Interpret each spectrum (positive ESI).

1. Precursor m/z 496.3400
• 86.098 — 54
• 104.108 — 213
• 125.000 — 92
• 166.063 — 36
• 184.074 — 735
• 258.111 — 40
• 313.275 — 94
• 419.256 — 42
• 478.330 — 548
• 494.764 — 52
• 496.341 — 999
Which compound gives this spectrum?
lysophosphatidylcholine; LPC 16:0; C24H50NO7P; [M+H]+. Elutes at 98 s.
Peak formulas, by exact mass: 104.108 = C5H14NO+ | 125.000 = C2H6O4P+ | 166.063 = C5H13NO3P+ | 184.074 = C5H15NO4P+ | 258.111 = C8H21NO6P+ | 313.275 = C19H37O3+ | 419.256 = C21H40O6P+ (C3H11NO lost) | 478.330 = C24H49NO6P+ (H2O lost) | 496.341 = precursor

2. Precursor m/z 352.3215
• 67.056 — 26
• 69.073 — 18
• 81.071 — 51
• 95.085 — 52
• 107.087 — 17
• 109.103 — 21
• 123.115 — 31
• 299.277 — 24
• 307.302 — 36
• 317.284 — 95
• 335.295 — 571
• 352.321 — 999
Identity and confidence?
The ion is C22H42NO2+. Elutes at 126 s.
Peak formulas, by exact mass: 81.071 = C6H9+ | 95.085 = C7H11+ | 307.302 = C21H39O+ (CH3NO lost) | 317.284 = C22H37O+ (H2O + NH3 lost) | 335.295 = C22H39O2+ (NH3 lost) | 352.321 = precursor

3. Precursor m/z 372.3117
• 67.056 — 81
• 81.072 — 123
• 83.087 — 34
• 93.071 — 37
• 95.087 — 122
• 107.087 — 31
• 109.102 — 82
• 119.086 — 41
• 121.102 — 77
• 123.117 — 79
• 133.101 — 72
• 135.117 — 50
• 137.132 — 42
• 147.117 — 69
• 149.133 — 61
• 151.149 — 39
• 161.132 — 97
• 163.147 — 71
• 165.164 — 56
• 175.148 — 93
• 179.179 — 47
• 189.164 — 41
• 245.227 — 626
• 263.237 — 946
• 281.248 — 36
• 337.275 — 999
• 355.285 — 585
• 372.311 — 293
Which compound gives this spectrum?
[M+NH4]+ of C21H38O4. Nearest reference: MG 18:2; the fit is partial. Elutes at 129 s.
Peak formulas, by exact mass: 83.087 = C6H11+ | 93.071 = C7H9+ | 95.087 = C7H11+ | 109.102 = C8H13+ | 119.086 = C9H11+ | 121.102 = C9H13+ | 123.117 = C9H15+ | 133.101 = C10H13+ | 135.117 = C10H15+ | 147.117 = C11H15+ | 149.133 = C11H17+ | 151.149 = C11H19+ | 165.164 = C12H21+ | 175.148 = C13H19+ | 179.179 = C13H23+ | 189.164 = C14H21+ | 245.227 = C18H29+ | 263.237 = C18H31O+ | 337.275 = C21H37O3+ (H2O + NH3 lost) | 372.311 = precursor

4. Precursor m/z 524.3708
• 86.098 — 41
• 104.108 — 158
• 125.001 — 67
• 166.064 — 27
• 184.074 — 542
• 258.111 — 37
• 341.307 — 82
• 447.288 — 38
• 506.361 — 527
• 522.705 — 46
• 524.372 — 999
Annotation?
Level 3: LPC 18:0 | C26H54NO7P | [M+H]+. Branching and the place of the chain on the backbone are not determined. Elutes at 147 s.
Peak formulas, by exact mass: 104.108 = C5H14NO+ | 125.001 = C2H6O4P+ | 166.064 = C5H13NO3P+ | 184.074 = C5H15NO4P+ | 258.111 = C8H21NO6P+ | 341.307 = C21H41O3+ | 447.288 = C23H44O6P+ (C3H11NO lost) | 506.361 = C26H53NO6P+ (H2O lost) | 524.372 = precursor

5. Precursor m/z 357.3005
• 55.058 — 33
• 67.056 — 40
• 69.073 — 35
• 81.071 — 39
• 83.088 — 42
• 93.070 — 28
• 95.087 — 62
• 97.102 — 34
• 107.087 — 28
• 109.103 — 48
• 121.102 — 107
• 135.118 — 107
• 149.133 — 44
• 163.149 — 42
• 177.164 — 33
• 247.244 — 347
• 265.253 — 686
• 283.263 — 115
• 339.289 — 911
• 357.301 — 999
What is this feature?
C21H40O4, seen as [M+H]+: MG 18:1. (monoacylglycerol). Elutes at 163 s.
Peak formulas, by exact mass: 81.071 = C6H9+ | 93.070 = C7H9+ | 97.102 = C7H13+ | 107.087 = C8H11+ | 121.102 = C9H13+ | 135.118 = C10H15+ | 149.133 = C11H17+ | 163.149 = C12H19+ | 177.164 = C13H21+ | 247.244 = C18H31+ | 265.253 = C18H33O+ (C3H8O3 lost) | 283.263 = C18H35O2+ (C3H6O2 lost) | 339.289 = C21H39O3+ (H2O lost) | 357.301 = precursor

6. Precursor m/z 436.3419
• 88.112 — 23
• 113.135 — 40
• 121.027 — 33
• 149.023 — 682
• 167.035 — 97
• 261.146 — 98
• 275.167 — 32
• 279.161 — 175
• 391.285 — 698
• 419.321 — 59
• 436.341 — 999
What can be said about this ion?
Ion C26H46NO4+, likely [M+NH4]+ of C26H42O4; structure open. Likely class: Benzene and substituted derivatives. Elutes at 307 s.
Peak formulas, by exact mass: 149.023 = C8H5O3+ | 167.035 = C8H7O4+ | 279.161 = C16H23O4+ | 391.285 = C24H39O4+ (C2H7N lost) | 436.341 = precursor

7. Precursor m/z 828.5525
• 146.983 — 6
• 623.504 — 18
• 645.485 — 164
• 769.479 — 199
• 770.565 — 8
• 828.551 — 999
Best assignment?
Ion C46H80NNaO8P+, likely [M+Na]+ of C46H80NO8P; structure open. Likely class: Glycerophospholipids. Elutes at 365 s.
Peak formulas, by exact mass: 769.479 = C43H71NaO8P+ (C3H9N lost) | 828.551 = precursor

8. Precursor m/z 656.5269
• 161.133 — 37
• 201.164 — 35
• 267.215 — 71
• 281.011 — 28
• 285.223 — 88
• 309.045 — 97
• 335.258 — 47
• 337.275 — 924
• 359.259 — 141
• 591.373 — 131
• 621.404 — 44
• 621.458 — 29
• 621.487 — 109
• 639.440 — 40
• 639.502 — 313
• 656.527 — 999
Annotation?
Level 3: DG 18:2_20:5 | C41H66O5 | [M+NH4]+. Elutes at 402 s.
Peak formulas, by exact mass: 161.133 = C12H17+ | 285.223 = C20H29O+ | 335.258 = C21H35O3+ | 337.275 = C21H37O3+ | 359.259 = C23H35O3+ | 621.487 = C41H65O4+ (H2O + NH3 lost) | 639.502 = C41H67O5+ (NH3 lost) | 656.527 = precursor

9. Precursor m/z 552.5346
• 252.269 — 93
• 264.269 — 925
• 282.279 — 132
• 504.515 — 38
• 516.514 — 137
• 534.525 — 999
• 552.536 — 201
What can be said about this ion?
[M+H]+ of Cer 18:1;O2/17:0, C35H69NO3 (rule-based lipid annotation). Elutes at 422 s.
Peak formulas, by exact mass: 252.269 = C17H34N+ | 264.269 = C18H34N+ | 282.279 = C18H36NO+ | 516.514 = C35H66NO+ (2 H2O lost) | 534.525 = C35H68NO2+ (H2O lost) | 552.536 = precursor

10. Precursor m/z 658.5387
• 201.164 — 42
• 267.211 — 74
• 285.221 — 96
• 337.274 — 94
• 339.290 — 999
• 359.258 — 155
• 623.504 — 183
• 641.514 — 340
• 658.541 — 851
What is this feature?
DG 18:1_20:5, C41H68O5, [M+NH4]+; diacylglycerol by its class-specific fragments. Double-bond positions are not determined. Elutes at 436 s.
Peak formulas, by exact mass: 201.164 = C15H21+ | 267.211 = C20H27+ | 285.221 = C20H29O+ | 337.274 = C21H37O3+ | 339.290 = C21H39O3+ | 359.258 = C23H35O3+ | 623.504 = C41H67O4+ (H2O + NH3 lost) | 641.514 = C41H69O5+ (NH3 lost) | 658.541 = precursor

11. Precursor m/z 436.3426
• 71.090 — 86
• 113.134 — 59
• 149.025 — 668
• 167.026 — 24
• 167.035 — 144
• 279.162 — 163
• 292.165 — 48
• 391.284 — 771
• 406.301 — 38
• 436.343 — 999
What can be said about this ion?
Ion C26H46NO4+, likely [M+NH4]+ of C26H42O4; structure open. Likely class: Benzene and substituted derivatives. Elutes at 460 s.
Peak formulas, by exact mass: 149.025 = C8H5O3+ | 167.035 = C8H7O4+ | 391.284 = C24H39O4+ (C2H7N lost) | 436.343 = precursor

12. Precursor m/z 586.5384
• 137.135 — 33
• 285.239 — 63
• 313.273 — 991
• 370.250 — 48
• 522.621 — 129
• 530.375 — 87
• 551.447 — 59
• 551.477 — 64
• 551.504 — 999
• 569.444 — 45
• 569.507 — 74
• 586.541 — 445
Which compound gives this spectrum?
Level 3: DG 16:0_16:0 | C35H68O5 | [M+NH4]+. Elutes at 461 s.
Peak formulas, by exact mass: 313.273 = C19H37O3+ | 551.504 = C35H67O4+ (H2O + NH3 lost) | 586.541 = precursor

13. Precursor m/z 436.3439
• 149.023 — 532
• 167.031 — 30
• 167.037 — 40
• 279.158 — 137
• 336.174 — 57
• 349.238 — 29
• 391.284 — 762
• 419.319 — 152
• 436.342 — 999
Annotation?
Ion C26H46NO4+, likely [M+NH4]+ of C26H42O4; structure open. Likely class: Benzene and substituted derivatives. Elutes at 470 s.
Peak formulas, by exact mass: 149.023 = C8H5O3+ | 391.284 = C24H39O4+ (C2H7N lost) | 419.319 = C26H43O4+ (NH3 lost) | 436.342 = precursor

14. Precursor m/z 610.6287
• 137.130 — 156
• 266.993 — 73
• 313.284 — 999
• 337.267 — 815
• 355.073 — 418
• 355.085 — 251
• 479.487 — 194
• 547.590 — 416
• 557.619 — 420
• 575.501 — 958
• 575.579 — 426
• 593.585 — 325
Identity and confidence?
No confident match or formula. Elutes at 478 s.

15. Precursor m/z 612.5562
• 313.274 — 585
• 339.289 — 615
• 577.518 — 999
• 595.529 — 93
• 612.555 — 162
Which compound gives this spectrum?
Level 3: DG 16:0_18:1 | C37H70O5 | [M+NH4]+. Double-bond positions are not determined. Elutes at 478 s.
Peak formulas, by exact mass: 313.274 = C19H37O3+ | 339.289 = C21H39O3+ | 577.518 = C37H69O4+ (H2O + NH3 lost) | 595.529 = C37H71O5+ (NH3 lost) | 612.555 = precursor

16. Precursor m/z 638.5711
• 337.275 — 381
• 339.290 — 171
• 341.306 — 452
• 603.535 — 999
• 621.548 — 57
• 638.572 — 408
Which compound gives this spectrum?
DG 36:2, C39H72O5, [M+NH4]+; diacylglycerol by its class-specific fragments. Elutes at 486 s.
Peak formulas, by exact mass: 337.275 = C21H37O3+ | 339.290 = C21H39O3+ | 341.306 = C21H41O3+ | 603.535 = C39H71O4+ (H2O + NH3 lost) | 621.548 = C39H73O5+ (NH3 lost) | 638.572 = precursor

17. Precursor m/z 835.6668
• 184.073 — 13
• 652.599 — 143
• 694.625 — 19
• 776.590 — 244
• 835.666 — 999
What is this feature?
Lipid SM 42:2;O2 (C47H93N2O6P, [M+Na]+); chains and positions are not fixed. Elutes at 487 s.
Peak formulas, by exact mass: 776.590 = C44H84NNaO6P+ (C3H9N lost) | 835.666 = precursor

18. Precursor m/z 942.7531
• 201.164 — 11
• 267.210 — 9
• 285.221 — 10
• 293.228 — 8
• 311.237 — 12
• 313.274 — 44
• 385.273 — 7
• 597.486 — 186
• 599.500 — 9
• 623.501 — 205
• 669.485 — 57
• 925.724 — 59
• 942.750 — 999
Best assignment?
Precursor ion composition C61H100NO6+; no structure assigned. Elutes at 592 s.
Peak formulas, by exact mass: 201.164 = C15H21+ | 267.210 = C20H27+ | 285.221 = C20H29O+ | 311.237 = C22H31O+ | 313.274 = C19H37O3+ | 597.486 = C39H65O4+ | 623.501 = C41H67O4+ | 942.750 = precursor

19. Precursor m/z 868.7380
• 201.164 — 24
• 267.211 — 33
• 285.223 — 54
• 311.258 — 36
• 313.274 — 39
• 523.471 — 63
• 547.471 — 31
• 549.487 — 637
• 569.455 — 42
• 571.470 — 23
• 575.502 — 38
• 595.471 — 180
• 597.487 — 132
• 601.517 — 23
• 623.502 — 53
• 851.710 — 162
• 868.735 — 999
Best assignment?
[M+NH4]+ of TG 52:6, C55H94O6 (rule-based lipid annotation). Elutes at 596 s.
Peak formulas, by exact mass: 267.211 = C20H27+ | 285.223 = C20H29O+ | 311.258 = C19H35O3+ | 313.274 = C19H37O3+ | 523.471 = C33H63O4+ | 547.471 = C35H63O4+ | 549.487 = C35H65O4+ | 569.455 = C37H61O4+ | 575.502 = C37H67O4+ | 595.471 = C39H63O4+ | 597.487 = C39H65O4+ | 623.502 = C41H67O4+ | 851.710 = C55H95O6+ (NH3 lost) | 868.735 = precursor

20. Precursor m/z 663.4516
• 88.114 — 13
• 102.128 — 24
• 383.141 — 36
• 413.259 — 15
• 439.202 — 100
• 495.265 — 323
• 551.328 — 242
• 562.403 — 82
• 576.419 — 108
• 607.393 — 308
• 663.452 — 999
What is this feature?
Level 3: C42H63O4P | [M+H]+ | Tris(2,4-di-tert-butylphenyl)phosphate or isomer | CC(C)(C)c1ccc(OP(=O)(Oc2ccc(C(C)(C)C)cc2C(C)(C)C)Oc2ccc(C(C)(C)C)cc2C(C)(C)C)c(C(C)(C)C)c1. Belongs to Organic acids and derivatives > Organic phosphoric acids and derivatives. Elutes at 962 s.
Peak formulas, by exact mass: 383.141 = C22H24O4P+ | 439.202 = C26H32O4P+ | 495.265 = C30H40O4P+ | 551.328 = C34H48O4P+ | 607.393 = C38H56O4P+ (C4H8 lost) | 663.452 = precursor

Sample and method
Source: Mus musculus
Study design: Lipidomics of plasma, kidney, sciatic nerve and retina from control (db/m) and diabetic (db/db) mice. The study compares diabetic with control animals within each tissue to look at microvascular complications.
Sample metadata: enos background: +/+; health: control; material: plasma; genotype: db/m
Data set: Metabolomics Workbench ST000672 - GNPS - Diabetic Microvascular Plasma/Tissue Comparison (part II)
